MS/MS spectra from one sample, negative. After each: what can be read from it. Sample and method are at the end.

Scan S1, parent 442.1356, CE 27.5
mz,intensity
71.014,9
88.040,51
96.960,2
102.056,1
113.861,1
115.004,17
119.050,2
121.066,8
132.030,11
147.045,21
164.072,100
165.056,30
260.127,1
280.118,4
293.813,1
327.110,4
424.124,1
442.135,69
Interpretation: Ion C19H24NO11-, likely [M-H]- of C19H25NO11; structure open. Estimated probability 0.99.
Peak formulas, by exact mass: m/z 442.135 C19H24NO11- precursor; m/z 165.056 C9H9O3-; m/z 164.072 C9H10NO2-; m/z 147.045 C9H7O2-; m/z 132.030 C4H6NO4-; m/z 121.066 C8H9O-; m/z 115.004 C4H3O4-; m/z 88.040 C3H6NO2-; m/z 71.014 C3H3O2-

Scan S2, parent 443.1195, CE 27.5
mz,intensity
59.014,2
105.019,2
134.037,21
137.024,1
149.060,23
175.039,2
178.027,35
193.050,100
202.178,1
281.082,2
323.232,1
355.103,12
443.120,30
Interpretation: Ion C19H23O12-, likely [M-H]- of C19H24O12; structure open. Estimated probability 0.98.
Peak formulas, by exact mass: m/z 443.120 C19H23O12- precursor; m/z 193.050 C10H9O4-; m/z 178.027 C9H6O4-•; m/z 149.060 C9H9O2-; m/z 134.037 C8H6O2-•

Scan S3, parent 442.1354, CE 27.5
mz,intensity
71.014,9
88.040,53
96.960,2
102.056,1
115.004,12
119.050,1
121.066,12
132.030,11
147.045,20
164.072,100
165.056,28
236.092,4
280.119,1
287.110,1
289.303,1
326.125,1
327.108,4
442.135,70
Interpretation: Ion C19H24NO11-, likely [M-H]- of C19H25NO11; structure open. Estimated probability 0.99.
Peak formulas, by exact mass: m/z 442.135 C19H24NO11- precursor; m/z 327.108 C15H19O8- (C4H5NO3 lost); m/z 236.092 C12H14NO4-; m/z 165.056 C9H9O3-; m/z 164.072 C9H10NO2-; m/z 147.045 C9H7O2-; m/z 132.030 C4H6NO4-; m/z 121.066 C8H9O-; m/z 115.004 C4H3O4-; m/z 88.040 C3H6NO2-; m/z 71.014 C3H3O2-

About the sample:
Organism listed for the study: Selaginella moellendorffii
MS platform: Q Exactive
Project: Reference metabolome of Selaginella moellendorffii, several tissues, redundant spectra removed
